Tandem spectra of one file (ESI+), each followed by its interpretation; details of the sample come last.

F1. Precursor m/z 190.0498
69.070:5 / 72.081:7 / 76.040:5 / 79.054:2 / 93.070:6 / 107.086:4 / 111.044:6 / 125.060:2 / 125.096:3 / 129.055:15 / 130.058:2 / 132.045:3 / 135.081:5 / 137.060:3 / 144.102:7 / 146.060:2 / 147.064:2 / 153.091:3 / 162.055:100 "C9H8NO2+" / 163.059:4 / 173.081:2 / 190.050:74 "C10H8NO3+ precursor"
-> Likely formula C10H7NO3 ([M+H]+, ion C10H8NO3+). (p = 0.91). tR 60 s.
Chance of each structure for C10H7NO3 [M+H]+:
- Kynurenic acid, O=C(O)c1cc(=O)c2ccccc2[nH]1, p=0.30
- 8-hydroxy-2-quinolinecarboxylic acid, O=C(O)c1ccc2cccc(O)c2n1, p=0.05
- something else, p=0.65

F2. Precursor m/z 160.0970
55.055:6 "C4H7+" / 57.070:100 "C4H9+" / 58.074:2 / 61.011:2 / 69.070:2 / 71.050:3 / 72.081:83 "C4H10N+" / 73.084:2 / 76.040:76 "C2H6NO2+" / 81.070:2 / 83.049:5 "C5H7O+" / 84.053:6 / 85.065:45 "C5H9O+" / 95.086:2 / 99.044:2 / 100.076:4 / 101.060:2 / 113.060:2 / 114.091:30 "C6H12NO+" / 118.065:2 / 118.086:21 "C5H12NO2+" / 142.086:4 "C7H12NO2+"
-> Likely formula C7H13NO3 ([M+H]+, ion C7H14NO3+). Class: Carboxylic acids and derivatives. (p = 0.98). tR 62 s.
Chance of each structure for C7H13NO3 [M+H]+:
- Gly-C5:0, CCCCC(=O)NCC(=O)O, p=0.18
- Isovalerylglycine, CC(C)CC(=O)NCC(=O)O, p=0.08
- something else, p=0.74

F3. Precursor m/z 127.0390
53.039:3 / 57.034:2 / 57.070:1 / 67.018:1 / 67.055:4 / 68.997:1 / 71.049:16 "C4H7O+" / 79.054:2 / 81.034:33 "C5H5O+" / 81.070:13 / 82.037:1 / 83.049:1 / 85.029:3 "C4H5O2+" / 85.065:7 / 87.008:1 / 99.044:70 "C5H7O2+" / 99.080:1 / 100.047:2 / 109.029:10 "C6H5O2+" / 109.065:3 / 127.039:100 "C6H7O3+ precursor"
-> Ion formula C6H7O3+; adduct and structure open. (p = 1.00). tR 62 s.

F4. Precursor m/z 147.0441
55.055:7 / 56.965:5 / 61.011:8 / 76.022:5 / 84.045:20 / 84.081:4 / 86.097:6 / 91.054:80 "C7H7+" / 100.112:12 / 101.042:11 / 101.060:12 / 105.070:6 / 111.044:6 / 118.065:39 / 119.049:100 "C8H7O+" / 119.086:10 / 120.044:6 / 120.053:5 / 121.076:6 / 130.029:6 / 130.050:10 / 147.044:93 "C9H7O2+ precursor"
-> Ion formula C9H7O2+; adduct and structure open. (p = 1.00). tR 64 s.

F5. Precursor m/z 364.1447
72.081:1 / 85.029:1 / 100.076:4 / 132.045:17 "C8H6NO+" / 135.080:2 / 143.070:1 / 153.091:5 / 169.134:3 / 170.052:1 / 187.109:2 / 188.011:1 / 188.070:2 / 232.100:47 "C16H12N2+•" / 233.107:100 "C16H13N2+" / 234.111:7 / 247.087:46 "C16H11N2O+" / 248.090:3 / 271.087:4 / 346.133:2 / 364.144:11 "C24H18N3O+ precursor"
-> Likely formula C24H17N3O ([M+H]+, ion C24H18N3O+). Class: Indoles and derivatives. (p = 0.99). tR 64 s.

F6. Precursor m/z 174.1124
57.070:5 "C4H9+" / 71.050:11 "C4H7O+" / 75.027:4 / 81.070:9 "C6H9+" / 85.029:3 / 85.065:4 "C5H9O+" / 86.006:5 / 86.060:100 "C4H8NO+" / 87.044:7 "C4H7O2+" / 100.076:62 "C5H10NO+" / 104.071:14 "C4H10NO2+" / 109.065:15 "C7H9O+" / 111.044:4 / 115.075:5 "C6H11O2+" / 127.075:8 "C7H11O2+" / 128.017:5 / 134.060:33 / 137.060:14 / 138.063:3 / 148.112:4 / 155.071:3 / 156.102:4
-> Likely formula C8H15NO3 ([M+H]+, ion C8H16NO3+). (p = 0.96). tR 65 s.

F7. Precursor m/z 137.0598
55.018:10 "C3H3O+" / 56.965:5 / 67.055:19 "C5H7+" / 68.998:4 / 79.055:23 "C6H7+" / 81.034:7 "C5H5O+" / 81.070:78 "C6H9+" / 91.054:62 "C7H7+" / 92.058:6 / 93.070:16 "C7H9+" / 95.049:10 "C6H7O+" / 95.086:7 / 106.065:7 / 108.072:7 / 109.029:10 "C6H5O2+" / 109.065:100 "C7H9O+" / 109.101:6 / 110.068:5 / 119.049:18 "C8H7O+" / 119.086:4 / 120.045:12 / 137.060:49 "C8H9O2+ precursor"
-> Ion formula C8H9O2+; adduct and structure open. (p = 1.00). tR 65 s.

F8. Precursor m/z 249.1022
84.045:1 / 86.097:1 / 107.049:3 "C7H7O+" / 118.065:7 "C8H8N+" / 122.027:2 / 128.049:1 / 130.050:2 / 132.044:71 "C8H6NO+" / 133.048:3 / 135.044:1 / 146.060:23 "C9H8NO+" / 147.063:1 / 153.055:1 / 164.037:1 / 171.065:2 / 174.055:2 / 202.127:1 / 221.107:1 / 231.069:3 / 231.092:2 / 232.073:1 / 249.102:100 "C16H13N2O+ precursor"
-> Likely formula C16H12N2O ([M+H]+, ion C16H13N2O+). (p = 0.77). tR 66 s.
Chance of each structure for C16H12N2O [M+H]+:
- 2-(1H-indol-3-yl)-1,2-dihydroindol-3-one, O=C1c2ccccc2NC1c1c[nH]c2ccccc12, p=0.32
- 3-(1H-indol-3-yl)-1,3-dihydroindol-2-one, OC1=Nc2ccccc2C1c1c[nH]c2ccccc12 (in silico), p=0.04
- 2-(1H-indol-3-ylmethylideneamino)benzaldehyde, O=Cc1ccccc1N=Cc1c[nH]c2ccccc12, p=0.04
- something else, p=0.60

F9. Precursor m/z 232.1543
57.070:8 "C4H9+" / 60.081:10 "C3H10N+" / 71.049:1 / 72.081:2 / 84.045:7 "C4H6NO+" / 85.029:100 "C4H5O2+" / 85.065:3 / 86.032:2 / 86.097:3 / 102.055:5 "C4H8NO2+" / 129.066:1 / 130.050:19 "C5H8NO3+" / 144.102:2 / 147.077:1 / 148.061:15 "C5H10NO4+" / 151.076:1 / 154.086:19 "C8H12NO2+" / 155.071:2 / 172.097:6 "C8H14NO3+" / 173.081:19 "C8H13O4+" / 214.107:1 / 232.155:35 "C11H22NO4+ precursor"
-> Lipid: CAR 4:0 (C11H21NO4, [M+H]+). The spectrum gives chain length, not branching or attachment site. tR 66 s.

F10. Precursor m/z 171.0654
55.055:20 "C4H7+" / 72.081:22 / 79.054:84 "C6H7+" / 81.070:23 "C6H9+" / 83.049:30 "C5H7O+" / 93.070:51 "C7H9+" / 95.013:35 "C5H3O2+" / 95.049:55 "C6H7O+" / 97.065:27 "C6H9O+" / 107.049:86 "C7H7O+" / 107.086:34 / 111.044:50 "C6H7O2+" / 111.080:20 / 124.076:26 / 125.060:60 "C7H9O2+" / 126.091:22 / 129.055:46 "C6H9O3+" / 135.044:100 "C8H7O2+" / 135.080:26 / 153.055:33 "C8H9O3+" / 153.091:19 / 154.086:51
-> Ion formula C8H11O4+; adduct and structure open. (p = 1.00). tR 67 s.

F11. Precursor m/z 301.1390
81.070:29 "C6H9+" / 83.061:19 "C4H7N2+" / 84.045:86 "C4H6NO+" / 85.029:18 "C4H5O2+" / 85.065:11 "C5H9O+" / 101.071:24 "C4H9N2O+" / 102.055:16 "C4H8NO2+" / 109.065:41 "C7H9O+" / 126.091:14 "C7H12NO+" / 127.075:42 "C7H11O2+" / 129.066:56 "C5H9N2O2+" / 130.050:100 "C5H8NO3+" / 137.060:99 "C8H9O2+" / 147.077:34 "C5H11N2O3+" / 154.086:48 "C8H12NO2+" / 155.070:23 "C8H11O3+" / 172.097:84 "C8H14NO3+" / 173.081:10 "C8H13O4+" / 238.108:16 "C12H16NO4+" / 256.118:10 "C12H18NO5+" / 265.118:22 "C13H17N2O4+" / 283.129:10 "C13H19N2O5+"
-> Ion formula C13H21N2O6+; adduct and structure open. Class: Carboxylic acids and derivatives. (p = 1.00). tR 67 s.

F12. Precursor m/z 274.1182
60.081:2 / 83.061:2 "C4H7N2+" / 84.045:4 / 85.029:8 / 85.065:5 / 91.054:9 "C7H7+" / 95.061:4 "C5H7N2+" / 101.071:2 / 109.065:2 / 110.071:100 "C5H8N3+" / 111.044:2 / 111.081:3 / 113.060:2 / 127.075:4 / 129.066:3 / 130.050:9 / 144.102:5 / 147.076:3 / 156.077:54 "C6H10N3O2+" / 228.113:22 "C13H14N3O+" / 256.108:4 "C14H14N3O2+" / 274.119:24 "C14H16N3O3+ precursor"
-> [M+H]+ of C14H15N3O3; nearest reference c1nc[nH]c1CC(NC(=O)Cc1ccccc1)C(=O)O, or a close isomer. tR 68 s.

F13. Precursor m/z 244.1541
60.081:5 "C3H10N+" / 72.081:4 "C4H10N+" / 83.049:13 "C5H7O+" / 84.045:2 / 84.081:6 "C5H10N+" / 85.029:100 "C4H5O2+" / 86.096:2 / 97.065:3 / 101.060:5 "C5H9O2+" / 109.029:2 / 111.044:3 / 125.060:3 / 129.055:2 / 130.050:5 "C5H8NO3+" / 161.096:4 / 179.107:2 / 185.081:28 "C9H13O4+" / 189.091:3 / 197.129:3 / 198.113:3 / 207.102:3 / 244.154:25 "C12H22NO4+ precursor"
-> [M+H]+ of CAR 5:1, C12H21NO4 (rule-based lipid annotation). The chain is known only by its carbons and double bonds. tR 69 s.

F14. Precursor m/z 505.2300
84.045:56 "C4H6NO+" / 101.071:19 "C4H9N2O+" / 102.055:10 "C4H8NO2+" / 109.065:22 "C7H9O+" / 127.076:25 "C7H11O2+" / 129.066:49 "C5H9N2O2+" / 130.050:65 "C5H8NO3+" / 137.060:77 "C8H9O2+" / 146.060:10 "C9H8NO+" / 147.076:30 "C5H11N2O3+" / 154.086:35 "C8H12NO2+" / 155.070:19 "C8H11O3+" / 172.097:100 "C8H14NO3+" / 173.081:10 "C8H13O4+" / 188.071:56 "C11H10NO2+" / 205.097:15 "C11H13N2O2+" / 238.108:19 "C12H16NO4+" / 256.118:16 "C12H18NO5+" / 265.118:34 "C13H17N2O4+" / 283.129:52 "C13H19N2O5+" / 284.111:21 "C8H18N3O8+" / 301.139:73 "C13H21N2O6+"
-> Likely formula C24H32N4O8 ([M+H]+, ion C24H33N4O8+). Class: Carboxylic acids and derivatives. (p = 0.96). tR 70 s.

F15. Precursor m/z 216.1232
70.066:100 "C4H8N+" / 76.040:30 "C2H6NO2+" / 81.034:48 "C5H5O+" / 81.070:27 "C6H9+" / 93.070:23 "C7H9+" / 95.086:57 "C7H11+" / 99.081:62 "C6H11O+" / 109.065:34 "C7H9O+" / 113.060:17 "C6H9O2+" / 121.065:24 "C8H9O+" / 123.081:23 "C8H11O+" / 128.107:16 "C7H14NO+" / 135.081:23 "C9H11O+" / 137.060:52 "C8H9O2+" / 151.076:28 "C9H11O2+" / 152.107:26 "C9H14NO+" / 153.091:29 "C9H13O2+" / 155.070:39 "C8H11O3+" / 170.118:38 "C9H16NO2+" / 180.102:23 "C10H14NO2+" / 198.113:71 "C10H16NO3+" / 216.123:20 "C10H18NO4+ precursor"
-> Likely formula C10H17NO4 ([M+H]+, ion C10H18NO4+). Class: Carboxylic acids and derivatives. (p = 0.93). tR 70 s.

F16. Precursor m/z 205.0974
118.065:8 "C8H8N+" / 129.055:2 / 130.065:1 "C9H8N+" / 132.081:5 "C9H10N+" / 142.065:1 "C10H8N+" / 144.081:13 "C10H10N+" / 146.060:78 "C9H8NO+" / 147.064:2 / 159.092:9 "C10H11N2+" / 170.060:4 "C11H8NO+" / 188.071:100 "C11H10NO2+" / 189.074:4 / 205.098:1 "C11H13N2O2+ precursor"
-> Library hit: Tryptophan; C11H12N2O2; [M+H]+; NC(Cc1c[nH]c2ccccc12)C(=O)O. The isomer O=C(O)CNCc1c[nH]c2ccccc12 fits about as well. Belongs to Organoheterocyclic compounds > Indoles and derivatives. May be an in-source fragment of F14. tR 71 s.

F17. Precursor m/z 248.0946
79.054:16 "C6H7+" / 83.049:21 "C5H7O+" / 86.097:14 / 88.039:8 / 91.054:6 "C7H7+" / 95.049:9 "C6H7O+" / 107.049:91 "C7H7O+" / 109.029:11 "C6H5O2+" / 111.044:8 "C6H7O2+" / 125.060:17 "C7H9O2+" / 130.050:7 / 132.044:34 / 132.102:8 / 135.044:50 "C8H7O2+" / 143.016:7 "C6H7O2S+" / 146.060:10 / 153.055:34 "C8H9O3+" / 166.086:6 "C9H12NO2+" / 171.065:66 "C8H11O4+" / 201.123:9 / 231.069:100 "C10H15O4S+" / 248.093:27 "C10H18NO4S+ precursor"
-> Ion formula C10H18NO4S+; adduct and structure open. (p = 0.99). tR 71 s.

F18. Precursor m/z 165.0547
67.055:5 "C5H7+" / 76.022:8 / 91.054:14 "C7H7+" / 93.070:4 / 95.049:8 "C6H7O+" / 105.070:5 / 109.029:5 "C6H5O2+" / 109.101:3 / 119.049:28 "C8H7O+" / 119.086:12 / 120.081:8 / 122.027:16 / 122.060:3 / 123.044:8 "C7H7O2+" / 123.080:4 / 137.060:9 "C8H9O2+" / 137.096:17 / 138.055:5 / 147.044:100 "C9H7O2+" / 147.080:4 / 148.048:6 / 165.055:6 "C9H9O3+ precursor"
-> Ion formula C9H9O3+; adduct and structure open. Class: Cinnamic acids and derivatives. (p = 1.00). tR 71 s.

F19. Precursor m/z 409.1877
105.034:2 / 118.065:2 / 129.102:1 / 132.081:1 / 144.081:3 / 146.060:18 "C9H8NO+" / 159.092:3 / 188.071:100 "C11H10NO2+" / 189.074:6 / 205.097:28 "C11H13N2O2+" / 206.101:1 / 245.033:1
-> Ion formula C22H25N4O4+; adduct and structure open. Class: Indoles and derivatives. (p = 0.99). tR 72 s.
Chance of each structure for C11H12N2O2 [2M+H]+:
- Tryptophan, NC(Cc1c[nH]c2ccccc12)C(=O)O, p=0.30
- something else, p=0.70

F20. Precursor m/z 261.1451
84.045:35 "C4H6NO+" / 84.081:19 / 85.029:8 / 85.084:6 / 86.097:100 "C5H12N+" / 87.026:4 / 128.107:6 / 130.050:27 "C5H8NO3+" / 130.086:6 / 131.090:5 / 132.102:63 "C6H14NO2+" / 161.096:5 / 162.022:4 / 189.091:4 / 197.129:7 / 198.113:15 "C10H16NO3+" / 198.149:4 / 200.128:5 / 207.102:4 / 244.118:13 "C11H18NO5+" / 245.092:5 / 261.144:14 "C11H21N2O5+ precursor"
-> Level 3: C11H20N2O5 | [M+H]+ | gamma-Glutamylleucine or isomer | CC(C)CC(N=C(O)CCC(N)C(=O)O)C(=O)O. Belongs to Carboxylic acids and derivatives. tR 73 s.

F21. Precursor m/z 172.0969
55.055:3 / 56.965:3 / 70.066:4 / 72.081:8 "C4H10N+" / 79.055:6 "C6H7+" / 81.070:8 "C6H9+" / 93.070:8 "C7H9+" / 100.039:4 / 107.086:5 / 109.065:11 "C7H9O+" / 111.044:6 "C6H7O2+" / 125.060:5 "C7H9O2+" / 126.091:15 "C7H12NO+" / 127.075:7 "C7H11O2+" / 135.081:4 / 137.060:12 "C8H9O2+" / 150.008:14 / 153.091:3 / 154.086:100 "C8H12NO2+" / 155.090:3 / 168.018:6 / 172.097:10 "C8H14NO3+ precursor"
-> Ion formula C8H14NO3+; adduct and structure open. (p = 1.00). tR 75 s.

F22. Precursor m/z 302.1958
60.081:17 "C3H10N+" / 81.070:14 "C6H9+" / 84.045:8 "C4H6NO+" / 85.029:100 "C4H5O2+" / 95.086:14 "C7H11+" / 103.039:6 "C4H7O3+" / 113.060:9 "C6H9O2+" / 123.044:4 / 123.081:14 "C8H11O+" / 127.075:5 "C7H11O2+" / 129.066:5 / 130.050:11 "C5H8NO3+" / 137.060:10 "C8H9O2+" / 141.055:6 "C7H9O3+" / 141.091:8 "C8H13O2+" / 144.102:5 "C7H14NO2+" / 154.086:4 "C8H12NO2+" / 172.097:7 "C8H14NO3+" / 197.081:5 / 225.112:6 "C12H17O4+" / 243.086:6 / 302.196:48 "C15H28NO5+ precursor"
-> [M+H]+ of CAR 8:1;O, C15H27NO5 (rule-based lipid annotation). tR 76 s.

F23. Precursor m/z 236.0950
55.055:25 "C4H7+" / 69.070:61 "C5H9+" / 73.065:12 "C4H9O+" / 75.027:50 "C3H7S+" / 84.045:27 "C4H6NO+" / 86.990:10 "C3H3OS+" / 87.026:17 "C4H7S+" / 88.039:24 "C3H6NO2+" / 97.065:30 "C6H9O+" / 105.001:37 "C3H5O2S+" / 113.042:13 "C6H9S+" / 115.075:61 "C6H11O2+" / 122.027:19 "C3H8NO2S+" / 130.050:91 "C5H8NO3+" / 131.053:100 "C6H11OS+" / 152.071:53 "C8H10NO2+" / 159.047:10 "C7H11O2S+" / 177.058:74 "C7H13O3S+" / 194.085:22 "C7H16NO3S+" / 218.084:14 "C9H16NO3S+" / 219.069:28 "C9H15O4S+" / 236.096:14 "C9H18NO4S+ precursor"
-> Likely formula C9H17NO4S ([M+H]+, ion C9H18NO4S+). Class: Carboxylic acids and derivatives. (p = 0.87). tR 77 s.
Chance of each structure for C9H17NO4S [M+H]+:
- 2-acetamido-3-(4-hydroxybutan-2-ylsulfanyl)propanoic acid, CC(=O)NC(CSC(C)CCO)C(=O)O, p=0.06
- N-acetyl-S-(3-hydroxypropyl-1-methyl)-cysteine, CC(=O)NC(CSCCCCO)C(=O)O, p=0.05
- something else, p=0.89

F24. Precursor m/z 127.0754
55.018:2 / 55.055:4 "C4H7+" / 57.034:5 "C3H5O+" / 57.070:4 / 67.055:49 "C5H7+" / 71.049:10 "C4H7O+" / 79.055:15 "C6H7+" / 81.034:17 "C5H5O+" / 81.070:100 "C6H9+" / 82.066:5 / 82.073:5 / 83.049:5 "C5H7O+" / 84.081:8 / 85.029:5 "C4H5O2+" / 85.065:55 "C5H9O+" / 86.097:3 / 98.060:2 / 99.044:29 "C5H7O2+" / 99.081:7 "C6H11O+" / 109.029:8 / 109.065:21 "C7H9O+" / 127.075:28 "C7H11O2+ precursor"
-> Ion formula C7H11O2+; adduct and structure open. (p = 1.00). tR 78 s.

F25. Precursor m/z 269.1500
82.065:25 "C5H8N+" / 84.045:18 "C4H6NO+" / 84.081:24 "C5H10N+" / 85.029:11 "C4H5O2+" / 95.049:23 "C6H7O+" / 95.086:12 "C7H11+" / 101.071:7 "C4H9N2O+" / 123.044:23 "C7H7O2+" / 123.081:11 "C8H11O+" / 126.092:6 "C7H12NO+" / 129.066:9 "C5H9N2O2+" / 130.050:42 "C5H8NO3+" / 130.086:6 "C6H12NO2+" / 140.071:8 "C7H10NO2+" / 147.076:8 "C5H11N2O3+" / 163.123:6 "C10H15N2+" / 164.107:100 "C10H14NO+" / 181.134:25 "C10H17N2O+" / 223.145:21 "C12H19N2O2+" / 227.140:12 "C11H19N2O3+" / 251.139:6 "C13H19N2O3+" / 269.150:24 "C13H21N2O4+ precursor"
-> Likely formula C13H20N2O4 ([M+H]+, ion C13H21N2O4+). Class: Carboxylic acids and derivatives. (p = 0.90). tR 79 s.

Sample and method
Organism: Homo sapiens
MS platform: Q Exactive
Study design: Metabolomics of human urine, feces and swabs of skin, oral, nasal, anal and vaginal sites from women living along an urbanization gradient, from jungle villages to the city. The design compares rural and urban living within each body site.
Extract: methanol
Material: urine
Method: C18 positive ESI, Q Exactive
Clinical group: healthy
Dataset: Amerindians UrbanizationGradient
